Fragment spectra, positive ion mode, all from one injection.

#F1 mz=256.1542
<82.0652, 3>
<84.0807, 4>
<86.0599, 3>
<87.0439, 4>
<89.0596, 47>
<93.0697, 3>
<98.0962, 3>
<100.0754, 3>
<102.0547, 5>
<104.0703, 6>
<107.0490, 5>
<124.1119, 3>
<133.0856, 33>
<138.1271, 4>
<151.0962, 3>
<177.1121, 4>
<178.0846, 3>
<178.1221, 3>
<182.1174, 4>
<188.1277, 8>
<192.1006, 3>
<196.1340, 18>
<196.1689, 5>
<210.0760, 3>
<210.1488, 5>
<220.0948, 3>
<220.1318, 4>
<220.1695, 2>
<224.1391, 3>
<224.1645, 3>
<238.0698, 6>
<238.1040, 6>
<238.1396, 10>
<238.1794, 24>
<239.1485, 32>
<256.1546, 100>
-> The ion is C13H22NO4+. This ion alone may not settle the call. RT 0.7 min.

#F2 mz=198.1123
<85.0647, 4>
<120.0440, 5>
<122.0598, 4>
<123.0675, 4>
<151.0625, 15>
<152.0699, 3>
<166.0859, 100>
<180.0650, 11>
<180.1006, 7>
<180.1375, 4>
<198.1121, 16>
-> The ion is C10H16NO3+. RT 2.1 min.

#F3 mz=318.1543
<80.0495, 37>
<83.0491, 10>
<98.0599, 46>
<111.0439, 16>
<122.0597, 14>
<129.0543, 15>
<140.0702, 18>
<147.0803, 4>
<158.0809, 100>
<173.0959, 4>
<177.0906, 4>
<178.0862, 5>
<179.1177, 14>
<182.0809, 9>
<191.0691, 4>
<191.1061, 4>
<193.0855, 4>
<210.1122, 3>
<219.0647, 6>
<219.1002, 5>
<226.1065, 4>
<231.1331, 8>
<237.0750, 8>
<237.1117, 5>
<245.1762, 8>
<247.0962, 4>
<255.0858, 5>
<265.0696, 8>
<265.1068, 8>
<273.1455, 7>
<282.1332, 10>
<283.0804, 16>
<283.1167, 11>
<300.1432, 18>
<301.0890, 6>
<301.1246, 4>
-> The ion is C14H24NO7+. RT 2.1 min.

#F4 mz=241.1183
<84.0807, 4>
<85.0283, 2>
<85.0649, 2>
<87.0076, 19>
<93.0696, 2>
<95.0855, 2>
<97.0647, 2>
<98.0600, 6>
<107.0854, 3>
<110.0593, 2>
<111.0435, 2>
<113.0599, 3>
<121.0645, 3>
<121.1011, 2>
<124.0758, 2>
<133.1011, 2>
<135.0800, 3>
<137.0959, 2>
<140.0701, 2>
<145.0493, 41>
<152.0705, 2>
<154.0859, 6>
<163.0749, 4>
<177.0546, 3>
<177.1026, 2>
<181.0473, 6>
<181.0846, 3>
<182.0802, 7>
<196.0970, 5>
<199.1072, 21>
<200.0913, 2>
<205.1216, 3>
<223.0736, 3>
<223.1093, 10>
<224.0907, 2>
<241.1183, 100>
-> Tentative composition C11H17N2O4+. RT 0.9 min.

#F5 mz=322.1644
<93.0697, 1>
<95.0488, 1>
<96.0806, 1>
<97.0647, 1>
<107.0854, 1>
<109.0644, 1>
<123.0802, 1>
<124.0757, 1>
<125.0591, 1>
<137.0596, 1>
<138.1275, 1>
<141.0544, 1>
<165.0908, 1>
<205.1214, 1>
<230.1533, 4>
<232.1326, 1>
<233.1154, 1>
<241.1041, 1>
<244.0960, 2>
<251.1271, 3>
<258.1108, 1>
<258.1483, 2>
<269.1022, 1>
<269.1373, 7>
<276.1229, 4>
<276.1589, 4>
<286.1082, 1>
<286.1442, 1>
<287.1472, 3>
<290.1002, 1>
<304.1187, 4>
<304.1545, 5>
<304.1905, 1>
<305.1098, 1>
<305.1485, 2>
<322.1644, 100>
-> C17H24NO5+; most likely C17H23NO5 as [M+H]+. No structure assigned. RT 3.3 min.

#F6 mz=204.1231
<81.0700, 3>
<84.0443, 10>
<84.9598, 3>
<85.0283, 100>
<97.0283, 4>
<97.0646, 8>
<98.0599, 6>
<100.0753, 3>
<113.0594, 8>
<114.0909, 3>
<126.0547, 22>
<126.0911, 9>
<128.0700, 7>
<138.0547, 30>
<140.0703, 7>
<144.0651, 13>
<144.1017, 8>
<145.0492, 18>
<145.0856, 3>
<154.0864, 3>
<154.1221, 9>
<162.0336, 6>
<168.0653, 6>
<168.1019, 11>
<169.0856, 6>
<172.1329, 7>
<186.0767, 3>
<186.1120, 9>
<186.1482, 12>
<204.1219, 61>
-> The ion is C9H18NO4+. RT 0.9 min.

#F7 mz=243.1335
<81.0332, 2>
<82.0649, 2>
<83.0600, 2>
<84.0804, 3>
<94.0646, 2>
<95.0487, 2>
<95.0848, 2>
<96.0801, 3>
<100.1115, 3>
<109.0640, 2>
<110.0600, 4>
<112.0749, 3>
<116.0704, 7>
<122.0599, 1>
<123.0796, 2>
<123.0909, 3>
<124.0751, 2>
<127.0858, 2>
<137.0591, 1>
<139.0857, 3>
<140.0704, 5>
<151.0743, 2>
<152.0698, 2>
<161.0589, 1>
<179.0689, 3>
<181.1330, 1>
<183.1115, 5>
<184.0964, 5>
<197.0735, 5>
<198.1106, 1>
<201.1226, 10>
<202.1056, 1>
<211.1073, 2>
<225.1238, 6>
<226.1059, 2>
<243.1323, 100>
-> The ion is C11H19N2O4+. RT 1.4 min.

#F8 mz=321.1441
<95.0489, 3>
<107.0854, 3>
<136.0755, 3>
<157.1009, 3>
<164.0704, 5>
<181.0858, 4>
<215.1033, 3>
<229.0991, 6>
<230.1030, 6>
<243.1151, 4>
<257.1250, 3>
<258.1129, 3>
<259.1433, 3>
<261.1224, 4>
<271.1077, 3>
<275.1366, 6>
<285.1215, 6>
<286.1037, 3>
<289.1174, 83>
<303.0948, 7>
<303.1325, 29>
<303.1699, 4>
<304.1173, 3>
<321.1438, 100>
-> The ion is C16H21N2O5+. RT 2.9 min.

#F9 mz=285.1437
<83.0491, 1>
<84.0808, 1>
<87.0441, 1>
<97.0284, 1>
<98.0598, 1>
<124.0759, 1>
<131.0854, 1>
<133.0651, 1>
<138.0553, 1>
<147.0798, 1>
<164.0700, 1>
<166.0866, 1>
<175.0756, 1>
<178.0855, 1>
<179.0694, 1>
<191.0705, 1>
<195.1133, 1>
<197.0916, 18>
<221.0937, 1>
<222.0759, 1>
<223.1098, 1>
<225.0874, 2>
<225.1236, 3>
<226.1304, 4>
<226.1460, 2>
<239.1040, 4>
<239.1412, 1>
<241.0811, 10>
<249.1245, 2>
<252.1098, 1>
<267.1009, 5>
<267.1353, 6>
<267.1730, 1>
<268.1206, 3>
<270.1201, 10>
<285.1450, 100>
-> The ion is C13H21N2O5+. Likely class: Carboxylic acids and derivatives. RT 1.0 min.

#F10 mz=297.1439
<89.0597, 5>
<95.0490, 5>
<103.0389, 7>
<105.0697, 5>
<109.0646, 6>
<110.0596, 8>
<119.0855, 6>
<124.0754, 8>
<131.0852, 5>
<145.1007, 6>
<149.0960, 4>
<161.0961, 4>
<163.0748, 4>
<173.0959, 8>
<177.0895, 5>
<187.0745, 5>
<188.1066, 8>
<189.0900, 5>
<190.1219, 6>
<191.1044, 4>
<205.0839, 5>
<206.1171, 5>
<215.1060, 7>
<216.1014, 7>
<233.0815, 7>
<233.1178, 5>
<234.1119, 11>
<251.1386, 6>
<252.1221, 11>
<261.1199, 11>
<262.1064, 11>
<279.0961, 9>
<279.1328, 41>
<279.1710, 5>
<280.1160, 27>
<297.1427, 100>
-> The ion is C14H21N2O5+. RT 2.8 min.

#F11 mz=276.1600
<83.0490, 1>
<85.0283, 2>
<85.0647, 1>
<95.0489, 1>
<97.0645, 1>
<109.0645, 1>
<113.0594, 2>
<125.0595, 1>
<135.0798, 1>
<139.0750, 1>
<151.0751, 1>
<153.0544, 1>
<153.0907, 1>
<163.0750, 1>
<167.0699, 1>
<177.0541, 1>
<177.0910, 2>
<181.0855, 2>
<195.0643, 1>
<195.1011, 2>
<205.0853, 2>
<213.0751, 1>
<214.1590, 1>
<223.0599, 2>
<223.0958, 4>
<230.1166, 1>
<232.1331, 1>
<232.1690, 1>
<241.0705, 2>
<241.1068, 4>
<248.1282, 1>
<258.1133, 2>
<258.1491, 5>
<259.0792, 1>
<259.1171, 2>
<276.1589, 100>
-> The ion is C16H22NO3+. RT 2.3 min.

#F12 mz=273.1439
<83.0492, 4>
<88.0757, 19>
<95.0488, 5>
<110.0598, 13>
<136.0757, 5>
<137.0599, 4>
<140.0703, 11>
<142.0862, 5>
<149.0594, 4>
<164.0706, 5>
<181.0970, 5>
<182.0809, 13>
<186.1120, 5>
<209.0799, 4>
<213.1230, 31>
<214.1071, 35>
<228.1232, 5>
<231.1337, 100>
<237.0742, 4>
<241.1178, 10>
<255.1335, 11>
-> The ion is C12H21N2O5+. RT 1.5 min.

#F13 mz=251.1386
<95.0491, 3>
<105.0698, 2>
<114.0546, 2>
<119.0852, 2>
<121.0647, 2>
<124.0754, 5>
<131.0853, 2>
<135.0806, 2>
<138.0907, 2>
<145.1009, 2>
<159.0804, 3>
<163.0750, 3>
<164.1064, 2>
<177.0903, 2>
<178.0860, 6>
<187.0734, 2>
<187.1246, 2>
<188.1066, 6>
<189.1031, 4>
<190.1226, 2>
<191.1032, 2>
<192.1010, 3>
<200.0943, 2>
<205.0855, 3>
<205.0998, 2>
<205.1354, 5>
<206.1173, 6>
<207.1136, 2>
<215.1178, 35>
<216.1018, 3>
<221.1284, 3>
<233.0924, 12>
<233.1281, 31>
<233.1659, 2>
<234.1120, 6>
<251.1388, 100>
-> The ion is C13H19N2O3+. RT 3.0 min.

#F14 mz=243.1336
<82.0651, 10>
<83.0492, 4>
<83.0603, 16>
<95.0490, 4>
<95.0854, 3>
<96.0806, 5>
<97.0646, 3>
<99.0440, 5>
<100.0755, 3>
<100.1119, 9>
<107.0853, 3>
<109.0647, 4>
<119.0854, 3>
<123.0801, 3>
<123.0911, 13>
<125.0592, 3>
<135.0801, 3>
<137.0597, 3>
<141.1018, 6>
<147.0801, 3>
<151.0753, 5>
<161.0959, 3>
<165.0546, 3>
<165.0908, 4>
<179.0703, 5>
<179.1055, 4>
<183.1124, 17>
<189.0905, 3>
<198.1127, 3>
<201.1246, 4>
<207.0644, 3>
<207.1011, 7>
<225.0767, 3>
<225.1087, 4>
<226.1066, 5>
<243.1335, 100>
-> Tentative composition C11H19N2O4+. RT 2.7 min.

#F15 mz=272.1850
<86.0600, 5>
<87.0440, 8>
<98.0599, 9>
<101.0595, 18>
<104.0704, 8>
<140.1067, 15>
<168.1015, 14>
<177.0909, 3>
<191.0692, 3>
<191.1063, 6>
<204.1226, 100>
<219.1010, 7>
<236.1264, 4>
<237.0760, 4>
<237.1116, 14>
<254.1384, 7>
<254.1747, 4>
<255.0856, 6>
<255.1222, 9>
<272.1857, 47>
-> The ion is C14H26NO4+. RT 3.4 min.

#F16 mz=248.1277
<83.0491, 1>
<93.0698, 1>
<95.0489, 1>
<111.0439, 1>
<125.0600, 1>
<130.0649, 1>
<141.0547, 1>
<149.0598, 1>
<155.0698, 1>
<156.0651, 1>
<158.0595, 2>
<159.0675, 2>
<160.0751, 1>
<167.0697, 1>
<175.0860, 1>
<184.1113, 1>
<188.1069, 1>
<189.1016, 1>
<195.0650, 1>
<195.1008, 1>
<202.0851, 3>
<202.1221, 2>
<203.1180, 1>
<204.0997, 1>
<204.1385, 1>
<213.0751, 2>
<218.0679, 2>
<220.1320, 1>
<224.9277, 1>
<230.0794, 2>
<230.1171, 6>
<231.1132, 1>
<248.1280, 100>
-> The ion is C14H18NO3+. RT 1.0 min.

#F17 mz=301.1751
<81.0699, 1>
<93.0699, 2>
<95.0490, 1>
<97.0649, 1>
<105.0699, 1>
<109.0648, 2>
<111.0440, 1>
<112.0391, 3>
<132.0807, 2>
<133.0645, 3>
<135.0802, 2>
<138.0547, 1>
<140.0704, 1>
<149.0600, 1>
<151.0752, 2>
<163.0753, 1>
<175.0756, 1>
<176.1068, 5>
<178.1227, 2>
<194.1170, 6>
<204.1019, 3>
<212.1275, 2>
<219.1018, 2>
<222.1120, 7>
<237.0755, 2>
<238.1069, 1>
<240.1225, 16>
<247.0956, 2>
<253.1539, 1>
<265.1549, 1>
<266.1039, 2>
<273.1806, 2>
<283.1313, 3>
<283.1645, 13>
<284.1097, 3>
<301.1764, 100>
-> Ion C14H25N2O5+; neutral C14H24N2O5, RDBE 4; structure open. RT 2.0 min.

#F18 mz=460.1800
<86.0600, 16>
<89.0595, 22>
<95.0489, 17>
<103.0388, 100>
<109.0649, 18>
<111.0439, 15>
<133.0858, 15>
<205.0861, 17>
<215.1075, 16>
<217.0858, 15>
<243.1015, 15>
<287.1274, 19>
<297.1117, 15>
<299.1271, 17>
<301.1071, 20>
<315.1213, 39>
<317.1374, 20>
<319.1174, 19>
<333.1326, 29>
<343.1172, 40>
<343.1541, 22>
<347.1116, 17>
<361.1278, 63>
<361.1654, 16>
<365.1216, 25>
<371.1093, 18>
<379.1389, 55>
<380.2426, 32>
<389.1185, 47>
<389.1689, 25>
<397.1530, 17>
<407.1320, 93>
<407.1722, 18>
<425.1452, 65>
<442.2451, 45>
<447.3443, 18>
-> The ion is C20H30NO11+. RT 3.6 min.
